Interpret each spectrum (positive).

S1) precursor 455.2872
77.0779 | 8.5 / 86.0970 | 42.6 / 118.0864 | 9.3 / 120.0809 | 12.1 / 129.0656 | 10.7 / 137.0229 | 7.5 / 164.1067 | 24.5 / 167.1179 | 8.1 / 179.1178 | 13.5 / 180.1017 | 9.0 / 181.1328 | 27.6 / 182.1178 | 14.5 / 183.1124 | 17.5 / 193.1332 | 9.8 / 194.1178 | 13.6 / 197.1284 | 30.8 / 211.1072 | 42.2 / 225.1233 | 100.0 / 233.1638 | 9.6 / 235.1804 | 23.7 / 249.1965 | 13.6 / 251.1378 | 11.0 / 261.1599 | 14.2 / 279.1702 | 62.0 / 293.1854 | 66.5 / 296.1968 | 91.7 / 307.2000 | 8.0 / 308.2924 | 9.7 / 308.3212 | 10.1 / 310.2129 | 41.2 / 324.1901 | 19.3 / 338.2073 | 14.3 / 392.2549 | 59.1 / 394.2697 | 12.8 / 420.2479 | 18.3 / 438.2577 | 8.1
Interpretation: Composition C22H39N4O6+; not identified further. (p = 0.99). tR 5.3 min.
Fragment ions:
- 438.2577 C22H36N3O6+ (NH3 lost)
- 420.2479 C22H34N3O5+ (H2O + NH3 lost)
- 394.2697 C21H36N3O4+ (CH3NO2 lost)
- 392.2549 C21H34N3O4+ (CH5NO2 lost)
- 338.2073 C17H28N3O4+ (C5H11NO2 lost)
- 324.1901 C16H26N3O4+ (C6H13NO2 lost)
- 310.2129 C16H28N3O3+ (C6H11NO3 lost)
- 307.2000 C17H27N2O3+ (C5H12N2O3 lost)
- 296.1968 C15H26N3O3+ (C7H13NO3 lost)
- 293.1854 C16H25N2O3+ (C6H14N2O3 lost)
- 279.1702 C15H23N2O3+ (C7H16N2O3 lost)
- 261.1599 C15H21N2O2+ (C7H18N2O4 lost)
- 251.1378 C13H19N2O3+
- 249.1965 C15H25N2O+
- 235.1804 C14H23N2O+
- 233.1638 C14H21N2O+
- 225.1233 C11H17N2O3+
- 211.1072 C10H15N2O3+
- 197.1284 C10H17N2O2+
- 194.1178 C11H16NO2+
- 193.1332 C11H17N2O+
- 183.1124 C9H15N2O2+
- 182.1178 C10H16NO2+
- 181.1328 C10H17N2O+
- 180.1017 C10H14NO2+
- 179.1178 C10H15N2O+
- 167.1179 C9H15N2O+
- 164.1067 C10H14NO+
- 137.0229 C7H5O3+
- 129.0656 C5H9N2O2+
- 120.0809 C8H10N+
- 118.0864 C5H12NO2+
- 86.0970 C5H12N+

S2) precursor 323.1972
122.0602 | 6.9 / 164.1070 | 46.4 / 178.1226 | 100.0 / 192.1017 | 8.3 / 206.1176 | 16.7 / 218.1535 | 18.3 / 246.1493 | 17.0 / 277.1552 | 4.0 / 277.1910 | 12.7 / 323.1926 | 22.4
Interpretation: Best ion formula, uncertain: C17H27N2O4+. Another ion of the same compound would help confirm this. (p = 0.67). tR 5.6 min.
Fragment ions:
- 277.1910 C16H25N2O2+ (CH2O2 lost)
- 277.1552 C15H21N2O3+ (C2H6O lost)
- 246.1493 C15H20NO2+ (C2H7NO2 lost)
- 218.1535 C14H20NO+ (C3H7NO3 lost)
- 206.1176 C12H16NO2+ (C5H11NO2 lost)
- 192.1017 C11H14NO2+ (C6H13NO2 lost)
- 178.1226 C11H16NO+ (C6H11NO3 lost)
- 164.1070 C10H14NO+ (C7H13NO3 lost)
- 122.0602 C7H8NO+

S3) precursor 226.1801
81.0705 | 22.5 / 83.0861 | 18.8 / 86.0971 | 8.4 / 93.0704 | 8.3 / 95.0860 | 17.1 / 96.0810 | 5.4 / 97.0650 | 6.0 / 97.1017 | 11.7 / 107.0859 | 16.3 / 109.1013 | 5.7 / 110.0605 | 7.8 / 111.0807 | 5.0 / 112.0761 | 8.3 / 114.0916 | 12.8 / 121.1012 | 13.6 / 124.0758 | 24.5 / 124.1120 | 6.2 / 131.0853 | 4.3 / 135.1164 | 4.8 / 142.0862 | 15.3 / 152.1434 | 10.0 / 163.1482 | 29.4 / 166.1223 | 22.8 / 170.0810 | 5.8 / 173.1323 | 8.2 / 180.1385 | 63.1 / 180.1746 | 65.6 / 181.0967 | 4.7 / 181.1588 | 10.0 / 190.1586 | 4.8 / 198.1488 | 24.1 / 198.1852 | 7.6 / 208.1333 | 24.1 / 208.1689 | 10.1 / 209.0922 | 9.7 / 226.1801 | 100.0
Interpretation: Best ion formula, uncertain: C13H24NO2+. (p = 0.86). tR 5.3 min.
Fragment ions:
- 226.1801 precursor
- 208.1689 C13H22NO+ (H2O lost)
- 198.1852 C12H24NO+ (CO lost)
- 198.1488 C11H20NO2+ (C2H4 lost)
- 190.1586 C13H20N+ (2 H2O lost)
- 181.1588 C12H21O+ (CH3NO lost)
- 180.1746 C12H22N+ (CH2O2 lost)
- 180.1385 C11H18NO+ (C2H6O lost)
- 173.1323 C13H17+ (2 H2O + NH3 lost)
- 166.1223 C10H16NO+ (C3H8O lost)
- 163.1482 C12H19+ (CH5NO2 lost)
- 152.1434 C10H18N+ (C3H6O2 lost)
- 142.0862 C7H12NO2+ (C6H12 lost)
- 135.1164 C10H15+ (C3H9NO2 lost)
- 131.0853 C10H11+ (C3H13NO2 lost)
- 124.1120 C8H14N+ (C5H10O2 lost)
- 124.0758 C7H10NO+ (C6H14O lost)
- 121.1012 C9H13+ (C4H11NO2 lost)
- 114.0916 C6H12NO+ (C7H12O lost)
- 112.0761 C6H10NO+ (C7H14O lost)
- 111.0807 C7H11O+ (C6H13NO lost)
- 110.0605 C6H8NO+ (C7H16O lost)
- 109.1013 C8H13+ (C5H11NO2 lost)
- 107.0859 C8H11+ (C5H13NO2 lost)
- 97.1017 C7H13+ (C6H11NO2 lost)
- 97.0650 C6H9O+ (C7H15NO lost)
- 96.0810 C6H10N+ (C7H14O2 lost)
- 95.0860 C7H11+ (C6H13NO2 lost)
- 93.0704 C7H9+ (C6H15NO2 lost)
- 86.0971 C5H12N+ (C8H12O2 lost)
- 83.0861 C6H11+ (C7H13NO2 lost)
- 81.0705 C6H9+ (C7H15NO2 lost)

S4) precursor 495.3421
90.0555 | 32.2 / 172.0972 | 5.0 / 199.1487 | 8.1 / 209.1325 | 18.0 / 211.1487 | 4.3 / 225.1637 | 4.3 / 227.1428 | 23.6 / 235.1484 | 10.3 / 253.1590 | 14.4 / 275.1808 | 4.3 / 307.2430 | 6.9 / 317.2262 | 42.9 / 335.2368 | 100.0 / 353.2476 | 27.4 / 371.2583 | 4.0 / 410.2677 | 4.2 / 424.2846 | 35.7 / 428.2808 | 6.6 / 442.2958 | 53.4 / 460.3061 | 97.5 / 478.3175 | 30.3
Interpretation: Ion C27H47N2O6+, likely [M+NH4]+ of C27H43NO6; structure open. Likely class: Steroids and steroid derivatives. (p = 0.98). tR 5.5 min.
Fragment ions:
- 478.3175 C27H44NO6+ (NH3 lost)
- 460.3061 C27H42NO5+ (H2O + NH3 lost)
- 442.2958 C27H40NO4+ (2 H2O + NH3 lost)
- 428.2808 C26H38NO4+ (CH9NO2 lost)
- 424.2846 C27H38NO3+ (H9NO3 lost)
- 410.2677 C26H36NO3+ (CH11NO3 lost)
- 371.2583 C24H35O3+ (C3H12N2O3 lost)
- 353.2476 C24H33O2+ (C3H14N2O4 lost)
- 335.2368 C24H31O+ (C3H16N2O5 lost)
- 317.2262 C24H29+ (C3H18N2O6 lost)
- 253.1590 C18H21O+
- 235.1484 C18H19+
- 227.1428 C16H19O+
- 225.1637 C17H21+
- 211.1487 C16H19+
- 209.1325 C16H17+
- 199.1487 C15H19+
- 172.0972 C8H14NO3+
- 90.0555 C3H8NO2+

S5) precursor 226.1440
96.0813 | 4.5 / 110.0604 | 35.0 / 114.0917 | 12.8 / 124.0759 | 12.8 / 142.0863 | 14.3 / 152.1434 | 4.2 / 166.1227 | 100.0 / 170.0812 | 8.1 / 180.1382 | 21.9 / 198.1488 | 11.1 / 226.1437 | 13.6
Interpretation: Ion C12H20NO3+, likely [M+H]+ of C12H19NO3; structure open. (p = 0.80). tR 5.4 min.
Fragment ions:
- 226.1437 precursor
- 198.1488 C11H20NO2+ (CO lost)
- 180.1382 C11H18NO+ (CH2O2 lost)
- 170.0812 C8H12NO3+ (C4H8 lost)
- 166.1227 C10H16NO+ (C2H4O2 lost)
- 152.1434 C10H18N+ (C2H2O3 lost)
- 142.0863 C7H12NO2+ (C5H8O lost)
- 124.0759 C7H10NO+ (C5H10O2 lost)
- 114.0917 C6H12NO+ (C6H8O2 lost)
- 110.0604 C6H8NO+ (C6H12O2 lost)
- 96.0813 C6H10N+ (C6H10O3 lost)
Possible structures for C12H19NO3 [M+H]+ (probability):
- C#CCCCC(=O)NC(CC(C)C)C(=O)O (in silico), p=0.18
- C#CCCCC(=O)NC(C(=O)O)C(C)CC (in silico), p=0.04
- other, p=0.78

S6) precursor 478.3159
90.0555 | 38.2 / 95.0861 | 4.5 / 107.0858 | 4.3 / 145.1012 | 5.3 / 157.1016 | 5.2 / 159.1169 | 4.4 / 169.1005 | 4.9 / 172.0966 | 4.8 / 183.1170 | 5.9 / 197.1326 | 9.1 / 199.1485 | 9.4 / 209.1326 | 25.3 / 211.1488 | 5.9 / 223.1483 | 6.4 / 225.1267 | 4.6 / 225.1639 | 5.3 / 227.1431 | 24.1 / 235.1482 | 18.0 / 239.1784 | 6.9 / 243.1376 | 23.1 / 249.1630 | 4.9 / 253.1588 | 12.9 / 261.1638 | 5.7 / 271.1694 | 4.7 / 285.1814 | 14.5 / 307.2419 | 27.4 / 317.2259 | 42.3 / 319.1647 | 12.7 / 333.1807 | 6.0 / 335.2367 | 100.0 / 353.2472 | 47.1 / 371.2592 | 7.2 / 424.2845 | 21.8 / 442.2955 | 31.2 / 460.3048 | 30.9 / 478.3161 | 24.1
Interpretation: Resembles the [M+H]+ spectrum of Ala-CA (CC(NC(=O)CCC(C)C1CCC2C3C(O)CC4CC(O)CCC4(C)C3CC(O)C12C)C(=O)O, m/z 480.3320); the precursor differs by -H2. That gives C27H43NO6 ([M+H]+). The link is tentative. Co-elutes with S4, which gives this ion as a fragment: possibly formed in the source. tR 5.5 min.
Fragment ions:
- 478.3161 precursor
- 460.3048 C27H42NO5+ (H2O lost)
- 442.2955 C27H40NO4+ (2 H2O lost)
- 424.2845 C27H38NO3+ (3 H2O lost)
- 335.2367 C24H31O+ (C3H13NO5 lost)
- 317.2259 C24H29+ (C3H15NO6 lost)
- 253.1588 C18H21O+
- 239.1784 C18H23+
- 235.1482 C18H19+
- 227.1431 C16H19O+
- 225.1639 C17H21+
- 225.1267 C16H17O+
- 223.1483 C17H19+
- 211.1488 C16H19+
- 209.1326 C16H17+
- 199.1485 C15H19+
- 197.1326 C15H17+
- 183.1170 C14H15+
- 172.0966 C8H14NO3+
- 169.1005 C13H13+
- 159.1169 C12H15+
- 157.1016 C12H13+
- 145.1012 C11H13+
- 107.0858 C8H11+
- 95.0861 C7H11+
- 90.0555 C3H8NO2+

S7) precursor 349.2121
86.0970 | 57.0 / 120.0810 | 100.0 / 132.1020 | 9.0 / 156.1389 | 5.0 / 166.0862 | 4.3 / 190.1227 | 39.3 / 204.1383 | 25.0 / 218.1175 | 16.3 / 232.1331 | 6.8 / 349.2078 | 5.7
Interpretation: Ion C19H29N2O4+, likely [M+H]+ of C19H28N2O4; structure open. (p = 1.00). tR 5.6 min.
Fragment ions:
- 232.1331 C14H18NO2+ (C5H11NO2 lost)
- 218.1175 C13H16NO2+ (C6H13NO2 lost)
- 204.1383 C13H18NO+ (C6H11NO3 lost)
- 190.1227 C12H16NO+ (C7H13NO3 lost)
- 166.0862 C9H12NO2+ (C10H17NO2 lost)
- 156.1389 C9H18NO+ (C10H11NO3 lost)
- 132.1020 C6H14NO2+
- 120.0810 C8H10N+
- 86.0970 C5H12N+

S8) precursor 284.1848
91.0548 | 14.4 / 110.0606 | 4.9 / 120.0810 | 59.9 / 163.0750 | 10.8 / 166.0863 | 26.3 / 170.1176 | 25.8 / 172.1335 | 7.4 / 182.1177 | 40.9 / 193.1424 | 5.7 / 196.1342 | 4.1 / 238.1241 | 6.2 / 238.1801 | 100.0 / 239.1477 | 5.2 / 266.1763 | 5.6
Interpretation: Composition C15H26NO4+; not identified further. (p = 0.99). tR 5.4 min.
Fragment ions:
- 266.1763 C15H24NO3+ (H2O lost)
- 238.1801 C14H24NO2+ (CH2O2 lost)
- 196.1342 C11H18NO2+ (C4H8O2 lost)
- 193.1424 C9H21O4+ (C6H5N lost)
- 182.1177 C10H16NO2+ (C5H10O2 lost)
- 172.1335 C9H18NO2+ (C6H8O2 lost)
- 170.1176 C9H16NO2+ (C6H10O2 lost)
- 166.0863 C9H12NO2+ (C6H14O2 lost)
- 120.0810 C8H10N+ (C7H16O4 lost)
- 110.0606 C6H8NO+ (C9H18O3 lost)
- 91.0548 C7H7+ (C8H19NO4 lost)

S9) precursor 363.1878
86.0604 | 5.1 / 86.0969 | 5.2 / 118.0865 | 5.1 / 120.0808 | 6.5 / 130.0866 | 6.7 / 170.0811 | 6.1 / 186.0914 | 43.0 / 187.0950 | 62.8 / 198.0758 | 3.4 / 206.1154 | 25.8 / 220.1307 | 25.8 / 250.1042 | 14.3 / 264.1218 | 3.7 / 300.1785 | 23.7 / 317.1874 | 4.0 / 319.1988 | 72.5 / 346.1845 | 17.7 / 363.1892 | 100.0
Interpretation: Ion C17H28N2NaO5+, likely [M+Na]+ of C17H28N2O5; structure open. Likely class: Carboxylic acids and derivatives. (p = 0.92). tR 5.5 min.
Fragment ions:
- 363.1892 precursor
- 346.1845 C17H27N2NaO4+•
- 319.1988 C16H28N2NaO3+ (CO2 lost)
- 250.1042 C11H17NNaO4+ (C6H11NO lost)
- 220.1307 C11H19NNaO2+ (C6H9NO3 lost)
- 206.1154 C10H17NNaO2+ (C7H11NO3 lost)
- 198.0758 C9H12NO4+ (C8H16NNaO lost)
- 187.0950 C7H16NaO4+ (C10H12N2O lost)
- 186.0914 C12H12NO+ (C5H16NNaO4 lost)
- 170.0811 C8H12NO3+ (C9H16NNaO2 lost)
- 130.0866 C6H12NO2+
- 120.0808 C8H10N+
- 118.0865 C5H12NO2+
- 86.0969 C5H12N+
- 86.0604 C4H8NO+
Possible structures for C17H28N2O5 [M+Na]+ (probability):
- Perindoprilat, CCCC(NC(C)C(=O)N1C(C(=O)O)CC2CCCCC21)C(=O)O, p=0.45
- other, p=0.55

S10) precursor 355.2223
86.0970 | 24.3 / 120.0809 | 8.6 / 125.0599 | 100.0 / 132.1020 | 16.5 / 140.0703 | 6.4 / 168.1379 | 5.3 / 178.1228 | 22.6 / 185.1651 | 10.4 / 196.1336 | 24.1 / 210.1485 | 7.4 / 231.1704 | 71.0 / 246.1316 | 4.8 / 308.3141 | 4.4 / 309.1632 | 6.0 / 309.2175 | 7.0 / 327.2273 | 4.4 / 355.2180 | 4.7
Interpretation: Ion C18H31N2O5+, likely [M+H]+ of C18H30N2O5; structure open. Likely class: Carboxylic acids and derivatives. (p = 0.87). tR 5.3 min.
Fragment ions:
- 327.2273 C17H31N2O4+ (CO lost)
- 309.2175 C17H29N2O3+ (CH2O2 lost)
- 231.1704 C11H23N2O3+ (C7H8O2 lost)
- 210.1485 C12H20NO2+ (C6H11NO3 lost)
- 196.1336 C11H18NO2+ (C7H13NO3 lost)
- 185.1651 C10H21N2O+ (C8H10O4 lost)
- 178.1228 C11H16NO+ (C7H15NO4 lost)
- 168.1379 C10H18NO+ (C8H13NO4 lost)
- 140.0703 C7H10NO2+
- 132.1020 C6H14NO2+
- 125.0599 C7H9O2+
- 120.0809 C8H10N+
- 86.0970 C5H12N+

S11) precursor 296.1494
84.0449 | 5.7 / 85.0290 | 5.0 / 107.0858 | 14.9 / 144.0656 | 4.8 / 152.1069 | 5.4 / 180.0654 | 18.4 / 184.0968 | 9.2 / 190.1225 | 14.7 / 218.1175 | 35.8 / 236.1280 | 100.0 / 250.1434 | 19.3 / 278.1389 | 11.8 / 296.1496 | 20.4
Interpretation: Composition C15H22NO5+; not identified further. Likely class: Carboxylic acids and derivatives. (p = 1.00). tR 5.4 min.
Fragment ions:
- 296.1496 precursor
- 278.1389 C15H20NO4+ (H2O lost)
- 250.1434 C14H20NO3+ (CH2O2 lost)
- 236.1280 C13H18NO3+ (C2H4O2 lost)
- 218.1175 C13H16NO2+ (C2H6O3 lost)
- 190.1225 C12H16NO+ (C3H6O4 lost)
- 184.0968 C9H14NO3+ (C6H8O2 lost)
- 180.0654 C9H10NO3+ (C6H12O2 lost)
- 152.1069 C9H14NO+ (C6H8O4 lost)
- 144.0656 C6H10NO3+ (C9H12O2 lost)
- 107.0858 C8H11+ (C7H11NO5 lost)
- 85.0290 C4H5O2+
- 84.0449 C4H6NO+

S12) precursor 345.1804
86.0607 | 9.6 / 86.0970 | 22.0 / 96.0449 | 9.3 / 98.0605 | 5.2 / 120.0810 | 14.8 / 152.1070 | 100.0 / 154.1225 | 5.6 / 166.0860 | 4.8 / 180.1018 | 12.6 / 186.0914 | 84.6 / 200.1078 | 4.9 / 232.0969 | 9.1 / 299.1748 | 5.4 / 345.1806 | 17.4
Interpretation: Composition C19H25N2O4+; not identified further. (p = 0.90). tR 5.6 min.
Fragment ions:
- 345.1806 precursor
- 299.1748 C18H23N2O2+ (CH2O2 lost)
- 232.0969 C13H14NO3+ (C6H11NO lost)
- 200.1078 C13H14NO+ (C6H11NO3 lost)
- 186.0914 C12H12NO+ (C7H13NO3 lost)
- 180.1018 C10H14NO2+ (C9H11NO2 lost)
- 166.0860 C9H12NO2+ (C10H13NO2 lost)
- 154.1225 C9H16NO+ (C10H9NO3 lost)
- 152.1070 C9H14NO+ (C10H11NO3 lost)
- 120.0810 C8H10N+
- 98.0605 C5H8NO+
- 96.0449 C5H6NO+
- 86.0970 C5H12N+
- 86.0607 C4H8NO+

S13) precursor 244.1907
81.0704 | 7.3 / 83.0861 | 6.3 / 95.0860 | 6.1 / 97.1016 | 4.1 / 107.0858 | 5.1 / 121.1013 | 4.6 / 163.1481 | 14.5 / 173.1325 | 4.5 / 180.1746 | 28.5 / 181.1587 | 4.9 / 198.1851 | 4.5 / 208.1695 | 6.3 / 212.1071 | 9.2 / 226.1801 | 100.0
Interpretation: Ion C13H26NO3+, likely [M+H]+ of C13H25NO3; structure open. Likely class: Fatty Acyls. (p = 0.98). tR 5.3 min.
Fragment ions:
- 226.1801 C13H24NO2+ (H2O lost)
- 208.1695 C13H22NO+ (2 H2O lost)
- 198.1851 C12H24NO+ (CH2O2 lost)
- 181.1587 C12H21O+ (CH5NO2 lost)
- 180.1746 C12H22N+ (CH2O2 + H2O lost)
- 173.1325 C13H17+ (H9NO3 lost)
- 163.1481 C12H19+ (CH7NO3 lost)
- 121.1013 C9H13+ (C4H13NO3 lost)
- 107.0858 C8H11+ (C5H15NO3 lost)
- 97.1016 C7H13+ (C6H13NO3 lost)
- 95.0860 C7H11+ (C6H15NO3 lost)
- 83.0861 C6H11+ (C7H15NO3 lost)
- 81.0704 C6H9+ (C7H17NO3 lost)
Possible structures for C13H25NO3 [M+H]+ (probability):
- 13-amino-13-oxotridecanoic acid, NC(=O)CCCCCCCCCCCC(=O)O (in silico), p=0.21
- other, p=0.79

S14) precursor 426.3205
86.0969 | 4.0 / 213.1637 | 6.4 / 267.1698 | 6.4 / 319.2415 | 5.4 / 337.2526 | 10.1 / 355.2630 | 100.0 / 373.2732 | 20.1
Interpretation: Neutral formula C24H40O5 ([M+NH4]+); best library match cholic acid, SMILES CC(CCC(=O)O)C1CCC2C3C(O)CC4CC(O)CCC4(C)C3CC(O)C12C. Isomers are not excluded. tR 5.3 min.
Fragment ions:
- 373.2732 C24H37O3+ (2 H2O + NH3 lost)
- 355.2630 C24H35O2+ (H9NO3 lost)
- 337.2526 C24H33O+ (H11NO4 lost)
- 213.1637 C16H21+

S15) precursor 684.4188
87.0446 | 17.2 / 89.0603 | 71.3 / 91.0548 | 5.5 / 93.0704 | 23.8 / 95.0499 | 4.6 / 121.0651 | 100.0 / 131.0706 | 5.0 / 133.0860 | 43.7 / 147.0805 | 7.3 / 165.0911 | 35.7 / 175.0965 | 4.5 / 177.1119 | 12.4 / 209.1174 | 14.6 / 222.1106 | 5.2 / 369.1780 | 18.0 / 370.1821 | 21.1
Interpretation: Composition C32H62NO14+; not identified further. (p = 0.97). tR 5.2 min.
Fragment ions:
- 370.1821 C25H24NO2+
- 369.1780 C18H27NO7+•
- 209.1174 C12H17O3+
- 177.1119 C8H17O4+
- 175.0965 C8H15O4+
- 165.0911 C10H13O2+
- 147.0805 C10H11O+
- 133.0860 C6H13O3+
- 131.0706 C6H11O3+
- 121.0651 C8H9O+
- 95.0499 C6H7O+
- 93.0704 C7H9+
- 91.0548 C7H7+
- 89.0603 C4H9O2+
- 87.0446 C4H7O2+

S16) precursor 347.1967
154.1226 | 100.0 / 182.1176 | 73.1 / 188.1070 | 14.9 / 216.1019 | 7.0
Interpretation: Ion C19H27N2O4+, likely [M+H]+ of C19H26N2O4; structure open. Likely class: Carboxylic acids and derivatives. (p = 0.98). tR 5.2 min.
Fragment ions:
- 216.1019 C13H14NO2+ (C6H13NO2 lost)
- 188.1070 C12H14NO+ (C7H13NO3 lost)
- 182.1176 C10H16NO2+ (C9H11NO2 lost)
- 154.1226 C9H16NO+ (C10H11NO3 lost)

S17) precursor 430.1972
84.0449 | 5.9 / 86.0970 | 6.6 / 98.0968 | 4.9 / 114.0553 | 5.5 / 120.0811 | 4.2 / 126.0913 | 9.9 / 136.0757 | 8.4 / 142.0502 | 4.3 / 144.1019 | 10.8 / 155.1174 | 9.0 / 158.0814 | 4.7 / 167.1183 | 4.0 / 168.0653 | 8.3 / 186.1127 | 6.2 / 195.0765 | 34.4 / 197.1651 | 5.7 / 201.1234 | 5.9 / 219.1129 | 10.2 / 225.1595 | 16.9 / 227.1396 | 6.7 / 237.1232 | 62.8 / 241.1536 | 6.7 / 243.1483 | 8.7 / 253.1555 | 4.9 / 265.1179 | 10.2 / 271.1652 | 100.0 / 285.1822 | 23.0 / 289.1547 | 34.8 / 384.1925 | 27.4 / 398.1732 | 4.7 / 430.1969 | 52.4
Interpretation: Ion C22H28N3O6+, likely [M+H]+ of C22H27N3O6; structure open. (p = 0.84). tR 5.4 min.
Fragment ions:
- 430.1969 precursor
- 398.1732 C21H24N3O5+ (CH4O lost)
- 384.1925 C21H26N3O4+ (CH2O2 lost)
- 289.1547 C16H21N2O3+ (C6H7NO3 lost)
- 271.1652 C13H23N2O4+ (C9H5NO2 lost)
- 265.1179 C13H17N2O4+ (C9H11NO2 lost)
- 253.1555 C13H21N2O3+ (C9H7NO3 lost)
- 243.1483 C15H19N2O+ (C7H9NO5 lost)
- 241.1536 C12H21N2O3+ (C10H7NO3 lost)
- 237.1232 C12H17N2O3+ (C10H11NO3 lost)
- 227.1396 C11H19N2O3+
- 225.1595 C12H21N2O2+
- 219.1129 C12H15N2O2+
- 201.1234 C9H17N2O3+
- 197.1651 C11H21N2O+
- 195.0765 C9H11N2O3+
- 186.1127 C9H16NO3+
- 168.0653 C8H10NO3+
- 167.1183 C9H15N2O+
- 158.0814 C7H12NO3+
- 155.1174 C8H15N2O+
- 144.1019 C7H14NO2+
- 142.0502 C6H8NO3+
- 136.0757 C8H10NO+
- 126.0913 C7H12NO+
- 120.0811 C8H10N+
- 114.0553 C5H8NO2+
- 98.0968 C6H12N+
- 86.0970 C5H12N+
- 84.0449 C4H6NO+

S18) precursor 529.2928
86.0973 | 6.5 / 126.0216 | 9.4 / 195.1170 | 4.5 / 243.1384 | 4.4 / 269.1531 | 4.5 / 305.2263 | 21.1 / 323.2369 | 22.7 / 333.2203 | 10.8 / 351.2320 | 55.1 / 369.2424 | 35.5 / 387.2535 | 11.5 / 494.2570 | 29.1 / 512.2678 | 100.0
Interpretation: Ion C26H45N2O7S+, likely [M+NH4]+ of C26H41NO7S; structure open. Likely class: Steroids and steroid derivatives. (p = 0.93). tR 5.3 min.
Fragment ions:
- 512.2678 C26H42NO7S+ (NH3 lost)
- 494.2570 C26H40NO6S+ (H2O + NH3 lost)
- 387.2535 C24H35O4+ (C2H10N2O3S lost)
- 243.1384 C16H19O2+
- 126.0216 C2H8NO3S+
- 86.0973 C5H12N+

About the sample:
Organism or sample type: Alteromonas
Mass spectrometer: Q Exactive
Genotype: wild type
Medium: iron-free medium
Extract: PPL SPE, acidified to pH 2
Method: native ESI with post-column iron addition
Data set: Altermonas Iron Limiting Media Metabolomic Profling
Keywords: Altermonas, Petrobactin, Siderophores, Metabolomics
